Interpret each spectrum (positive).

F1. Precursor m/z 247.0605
121.067 5
145.066 10 C10H9O+ (C3H2O4 lost)
149.060 9
155.057 6
159.044 6 C10H7O2+ (C3H4O3 lost)
173.060 100 C11H9O2+ (C2H2O3 lost)
174.065 7
201.055 59 C12H9O3+ (CH2O2 lost)
202.060 7
219.064 7
What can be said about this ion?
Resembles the [M+H]+ spectrum of Anhydrobrazilic Acid (COc1ccc2c(=O)c(CC(=O)O)coc2c1, m/z 235.0601); the precursor differs by +C. Ion C13H11O5+, neutral C13H10O5. Treat the relationship as a lead only. RT = 150 s

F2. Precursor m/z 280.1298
119.060 35 C7H7N2+ (C6H11NO4 lost)
122.061 13 C7H8NO+ (C6H10N2O3 lost)
149.071 63 C8H9N2O+ (C5H9NO3 lost)
150.055 23 C8H8NO2+ (C5H10N2O2 lost)
152.070 17 C8H10NO2+ (C5H8N2O2 lost)
154.087 21 C8H12NO2+ (C5H6N2O2 lost)
165.066 100 C8H9N2O2+ (C5H9NO2 lost)
201.054 13
236.143 21
280.130 25 C13H18N3O4+ (precursor)
Best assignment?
Ion formula C13H18N3O4+; adduct and structure open. RT = 158 s.
Ranked candidates for C13H17N3O4 [M+H]+: Cc1ncc(CO)c(C=NN2CCCC2C(=O)O)c1O (in silico) 12% | something else 88%

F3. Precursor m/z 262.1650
93.072 21
105.072 12 C8H9+ (C4H15NO5 lost)
120.082 40 C8H10N+ (C4H14O5 lost)
138.129 28 C9H16N+ (C3H8O5 lost)
166.123 41 C10H16NO+ (C2H8O4 lost)
180.140 11 C11H18NO+ (CH6O4 lost)
182.153 17
184.134 100 C10H18NO2+ (C2H6O3 lost)
185.136 13
226.145 17 C12H20NO3+ (2 H2O lost)
Identity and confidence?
Likely formula C12H23NO5 ([M+H]+, ion C12H24NO5+). RT = 160 s

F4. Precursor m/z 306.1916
132.069 11
159.093 15
182.155 12 C11H20NO+ (C3H8O5 lost)
188.074 15
210.151 72 C12H20NO2+ (C2H8O4 lost)
211.153 11
228.159 100 C12H22NO3+ (C2H6O3 lost)
229.164 11
246.170 52 C12H24NO4+ (C2H4O2 lost)
252.162 20 C14H22NO3+ (3 H2O lost)
What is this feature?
Likely formula C14H27NO6 ([M+H]+, ion C14H28NO6+). RT = 163 s

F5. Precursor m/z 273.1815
182.154 48 C11H20NO+ (C2H5NO3 lost)
184.136 30
191.156 23 C12H19N2+ (CH6O4 lost)
193.129 19
210.150 51 C12H20NO2+ (CH5NO2 lost)
211.140 27
219.150 60 C13H19N2O+ (3 H2O lost)
237.160 28 C13H21N2O2+ (2 H2O lost)
255.171 44 C13H23N2O3+ (H2O lost)
273.182 100 C13H25N2O4+ (precursor)
Best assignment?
Ion formula probably C13H25N2O4+. RT = 171 s

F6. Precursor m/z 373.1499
107.086 22 C8H11+
133.102 15 C10H13+
135.117 38 C10H15+
141.018 7 C6H5O4+
161.095 20
179.107 80 C11H15O2+ (C6H10O7 lost)
180.112 9
197.118 100 C11H17O3+ (C6H8O6 lost)
198.119 12
243.088 15 C11H15O6+ (C6H10O3 lost)
What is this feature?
Likely formula C17H24O9 ([M+H]+, ion C17H25O9+). RT = 175 s.
Ranked candidates for C17H24O9 [M+H]+: CC1(C)CC(OC2OC(C(=O)O)C(O)C(O)C2O)CC2(C)OC(=O)C=C12 (in silico) 18% | something else 82%

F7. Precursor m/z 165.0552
65.041 20
75.024 3
91.055 100 C7H7+ (C2H2O3 lost)
92.059 12
95.049 5 C6H7O+ (C3H2O2 lost)
103.057 3
118.040 3
119.050 75 C8H7O+ (CH2O2 lost)
120.056 6
147.045 48 C9H7O2+ (H2O lost)
Identity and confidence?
Ion formula C9H9O3+; adduct and structure open. Class: Cinnamic acids and derivatives. RT = 178 s

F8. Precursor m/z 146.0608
75.024 2
77.041 4
91.056 5
94.042 2
101.040 6 C8H5+ (CH3NO lost)
115.055 1
128.050 100 C9H6N+ (H2O lost)
129.050 19
130.041 1
146.061 36 C9H8NO+ (precursor)
Annotation?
Ion formula C9H8NO+; adduct and structure open. RT = 183 s

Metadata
Source: Ceratotherium simum simum
MS platform: maXis
Preparation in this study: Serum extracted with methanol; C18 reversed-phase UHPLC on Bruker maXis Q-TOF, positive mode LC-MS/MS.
Material: serum
Extract: methanol
Data set: SD Zoo - Rhino serum - 2020
Accession: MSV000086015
